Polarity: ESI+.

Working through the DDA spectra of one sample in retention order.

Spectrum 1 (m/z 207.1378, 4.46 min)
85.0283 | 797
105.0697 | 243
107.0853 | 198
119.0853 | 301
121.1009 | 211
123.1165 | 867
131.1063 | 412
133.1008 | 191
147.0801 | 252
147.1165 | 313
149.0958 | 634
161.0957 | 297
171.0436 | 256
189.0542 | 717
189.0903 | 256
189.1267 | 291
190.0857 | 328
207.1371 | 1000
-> Ion formula C13H19O2+; adduct and structure open.
Ranked candidates for C13H18O2 [M+H]+: CC1=C(C(=O)C=CCO)C(C)(C)CC=C1 0.16; CC(=O)C=C(O)C1=C(C)C=CCC1(C)C 0.09; none of these 0.75
Assigned peaks: 85.0283 = C4H5O2+; 105.0697 = C8H9+; 107.0853 = C8H11+; 119.0853 = C9H11+; 123.1165 = C9H15+; 131.1063 = C7H15O2+; 147.0801 = C10H11O+; 147.1165 = C11H15+; 149.0958 = C10H13O+; 161.0957 = C11H13O+; 189.1267 = C13H17O+; 207.1371 = C13H19O2+ precursor

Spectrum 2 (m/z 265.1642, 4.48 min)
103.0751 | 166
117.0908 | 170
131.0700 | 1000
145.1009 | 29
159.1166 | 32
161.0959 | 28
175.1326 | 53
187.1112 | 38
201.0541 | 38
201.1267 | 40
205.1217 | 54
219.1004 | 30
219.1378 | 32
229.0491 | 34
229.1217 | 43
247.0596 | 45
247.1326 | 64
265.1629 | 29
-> C12H25O6+; most likely C12H24O6 as [M+H]+. No structure assigned.
Ranked candidates for C12H24O6 [M+H]+: 2-[2-(2-hydroxypropoxy)propoxy]propyl 2-hydroxypropanoate, CC(O)COC(C)COC(C)COC(=O)C(C)O 0.10; CC(O)COC(C)COC(C)COC(C)C(=O)O (in silico) 0.05; none of these 0.85
Assigned peaks: 103.0751 = C5H11O2+; 117.0908 = C6H13O2+; 131.0700 = C6H11O3+; 175.1326 = C9H19O3+; 265.1629 = C12H25O6+ precursor

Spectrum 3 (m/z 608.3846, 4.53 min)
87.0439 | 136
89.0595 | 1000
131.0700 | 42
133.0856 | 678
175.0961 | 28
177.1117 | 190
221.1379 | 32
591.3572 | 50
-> [M+NH4]+ of C26H54O14. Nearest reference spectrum HO-PEG13-OH, OCCOCCOCCOCCOCCOCCOCCOCCOCCOCCOCCOCCOCCO; the fit is partial, so an isomer is as likely.
Assigned peaks: 87.0439 = C4H7O2+; 89.0595 = C4H9O2+; 177.1117 = C8H17O4+; 221.1379 = C10H21O5+

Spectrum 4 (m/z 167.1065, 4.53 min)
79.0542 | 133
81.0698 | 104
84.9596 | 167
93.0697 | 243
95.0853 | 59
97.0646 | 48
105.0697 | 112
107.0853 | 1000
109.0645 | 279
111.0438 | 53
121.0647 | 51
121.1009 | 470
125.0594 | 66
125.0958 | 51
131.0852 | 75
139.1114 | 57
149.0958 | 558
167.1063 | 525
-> Ion formula C10H15O2+; adduct and structure open. May be an in-source fragment.
Assigned peaks: 79.0542 = C6H7+; 81.0698 = C6H9+; 93.0697 = C7H9+; 95.0853 = C7H11+; 97.0646 = C6H9O+; 105.0697 = C8H9+; 107.0853 = C8H11+; 109.0645 = C7H9O+; 111.0438 = C6H7O2+; 121.0647 = C8H9O+; 125.0594 = C7H9O2+; 125.0958 = C8H13O+; 131.0852 = C10H11+; 139.1114 = C9H15O+; 149.0958 = C10H13O+; 167.1063 = C10H15O2+ precursor

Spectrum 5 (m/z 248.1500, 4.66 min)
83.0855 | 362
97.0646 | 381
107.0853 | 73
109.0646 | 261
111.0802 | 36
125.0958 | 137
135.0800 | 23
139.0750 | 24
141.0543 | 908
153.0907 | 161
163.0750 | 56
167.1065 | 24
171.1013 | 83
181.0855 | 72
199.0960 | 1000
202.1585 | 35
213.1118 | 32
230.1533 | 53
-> C11H22NO5+; most likely C11H18O5 as [M+NH4]+. No structure assigned.
Assigned peaks: 83.0855 = C6H11+; 97.0646 = C6H9O+; 107.0853 = C8H11+; 109.0646 = C7H9O+; 125.0958 = C8H13O+; 153.0907 = C9H13O2+; 163.0750 = C10H11O2+; 171.1013 = C9H15O3+; 181.0855 = C10H13O3+; 199.0960 = C10H15O4+

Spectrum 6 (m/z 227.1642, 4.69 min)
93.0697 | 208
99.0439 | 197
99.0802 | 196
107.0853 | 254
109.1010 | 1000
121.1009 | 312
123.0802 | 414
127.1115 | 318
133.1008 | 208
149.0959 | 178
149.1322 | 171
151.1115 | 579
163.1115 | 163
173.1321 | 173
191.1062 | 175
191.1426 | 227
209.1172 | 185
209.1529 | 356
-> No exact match. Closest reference: 7-methylidene-10-oxo-4-propan-2-ylundec-5-enoic acid, C=C(C=CC(CCC(=O)O)C(C)C)CCC(C)=O ([M+H]+ 253.1798), shifted by -26.0157 (-C2H2). Ion C13H23O3+, neutral C13H22O3. The scaffold is a hypothesis.
Assigned peaks: 93.0697 = C7H9+; 99.0439 = C5H7O2+; 107.0853 = C8H11+; 109.1010 = C8H13+; 123.0802 = C8H11O+; 127.1115 = C8H15O+; 149.0959 = C10H13O+; 149.1322 = C11H17+; 151.1115 = C10H15O+; 163.1115 = C11H15O+; 173.1321 = C13H17+; 191.1426 = C13H19O+; 209.1529 = C13H21O2+

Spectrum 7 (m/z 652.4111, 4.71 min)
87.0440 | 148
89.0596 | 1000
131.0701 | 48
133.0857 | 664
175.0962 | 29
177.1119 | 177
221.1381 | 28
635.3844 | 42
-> [M+NH4]+ of C28H58O15. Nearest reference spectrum HO-PEG14-OH, OCCOCCOCCOCCOCCOCCOCCOCCOCCOCCOCCOCCOCCOCCO; the fit is partial, so an isomer is as likely.
Assigned peaks: 87.0440 = C4H7O2+; 89.0596 = C4H9O2+; 131.0701 = C6H11O3+; 175.0962 = C8H15O4+; 177.1119 = C8H17O4+; 221.1381 = C10H21O5+

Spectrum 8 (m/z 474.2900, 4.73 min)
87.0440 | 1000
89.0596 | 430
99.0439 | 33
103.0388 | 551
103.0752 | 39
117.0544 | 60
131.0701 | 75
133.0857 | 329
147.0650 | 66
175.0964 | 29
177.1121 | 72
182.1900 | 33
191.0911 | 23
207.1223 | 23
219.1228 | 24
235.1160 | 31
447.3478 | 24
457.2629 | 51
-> C20H44NO11+; most likely C20H40O11 as [M+NH4]+. No structure assigned.
Ranked candidates for C20H40O11 [M+NH4]+: CC(=O)OCCOCCOCCOCCOCCOCCOCCOCCOCCO (in silico) 0.23; none of these 0.77
Assigned peaks: 87.0440 = C4H7O2+; 89.0596 = C4H9O2+; 103.0388 = C4H7O3+; 117.0544 = C5H9O3+; 131.0701 = C6H11O3+; 147.0650 = C6H11O4+; 177.1121 = C8H17O4+; 457.2629 = C20H41O11+

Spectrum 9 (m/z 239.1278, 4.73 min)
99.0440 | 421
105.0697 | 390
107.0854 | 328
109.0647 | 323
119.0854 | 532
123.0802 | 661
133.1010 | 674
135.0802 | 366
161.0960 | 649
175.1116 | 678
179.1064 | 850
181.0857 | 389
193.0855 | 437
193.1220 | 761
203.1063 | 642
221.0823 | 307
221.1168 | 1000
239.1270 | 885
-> Ion formula C13H19O4+; adduct and structure open.
Assigned peaks: 99.0440 = C5H7O2+; 105.0697 = C8H9+; 107.0854 = C8H11+; 109.0647 = C7H9O+; 119.0854 = C9H11+; 123.0802 = C8H11O+; 135.0802 = C9H11O+; 161.0960 = C11H13O+; 175.1116 = C12H15O+; 179.1064 = C11H15O2+; 181.0857 = C10H13O3+; 193.0855 = C11H13O3+; 193.1220 = C12H17O2+; 203.1063 = C13H15O2+; 221.1168 = C13H17O3+; 239.1270 = C13H19O4+ precursor

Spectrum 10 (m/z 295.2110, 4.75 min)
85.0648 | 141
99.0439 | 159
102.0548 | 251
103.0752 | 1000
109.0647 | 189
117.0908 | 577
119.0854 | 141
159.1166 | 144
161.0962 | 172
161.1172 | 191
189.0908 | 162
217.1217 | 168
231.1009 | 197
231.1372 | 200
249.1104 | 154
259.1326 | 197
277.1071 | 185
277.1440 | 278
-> C14H31O6+; most likely C14H30O6 as [M+H]+. No structure assigned.
Assigned peaks: 85.0648 = C5H9O+; 99.0439 = C5H7O2+; 103.0752 = C5H11O2+; 109.0647 = C7H9O+; 117.0908 = C6H13O2+; 119.0854 = C9H11+; 161.0962 = C11H13O+; 161.1172 = C8H17O3+

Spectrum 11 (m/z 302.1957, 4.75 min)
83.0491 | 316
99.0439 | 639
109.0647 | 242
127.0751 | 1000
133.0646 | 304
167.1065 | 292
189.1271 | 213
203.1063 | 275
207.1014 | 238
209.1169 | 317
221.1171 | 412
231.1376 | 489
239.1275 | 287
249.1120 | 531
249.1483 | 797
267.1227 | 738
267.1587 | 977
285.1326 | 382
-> C15H28NO5+; most likely C15H24O5 as [M+NH4]+. No structure assigned.
Ranked candidates for C15H24O5 [M+NH4]+: Dihydroartemisinin, CC1CCC2C(C)C(O)OC3OC4(C)CCC1C32OO4 0.16; none of these 0.84
Assigned peaks: 83.0491 = C5H7O+; 99.0439 = C5H7O2+; 109.0647 = C7H9O+; 127.0751 = C7H11O2+; 133.0646 = C9H9O+; 167.1065 = C10H15O2+; 189.1271 = C13H17O+; 203.1063 = C13H15O2+; 207.1014 = C12H15O3+; 209.1169 = C12H17O3+; 221.1171 = C13H17O3+; 231.1376 = C15H19O2+; 239.1275 = C13H19O4+; 249.1483 = C15H21O3+; 267.1587 = C15H23O4+

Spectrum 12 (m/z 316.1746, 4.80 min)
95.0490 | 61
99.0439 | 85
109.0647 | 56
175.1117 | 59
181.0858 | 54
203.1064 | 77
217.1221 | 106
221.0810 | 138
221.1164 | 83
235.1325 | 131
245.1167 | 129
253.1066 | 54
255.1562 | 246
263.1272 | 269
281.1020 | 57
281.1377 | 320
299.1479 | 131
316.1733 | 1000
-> C15H26NO6+; most likely C15H22O6 as [M+NH4]+. No structure assigned.
Assigned peaks: 95.0490 = C6H7O+; 99.0439 = C5H7O2+; 109.0647 = C7H9O+; 175.1117 = C12H15O+; 181.0858 = C10H13O3+; 203.1064 = C13H15O2+; 217.1221 = C14H17O2+; 221.0810 = C12H13O4+; 221.1164 = C13H17O3+; 235.1325 = C14H19O3+; 245.1167 = C15H17O3+; 253.1066 = C13H17O5+; 263.1272 = C15H19O4+; 281.1377 = C15H21O5+; 299.1479 = C15H23O6+; 316.1733 = C15H26NO6+ precursor
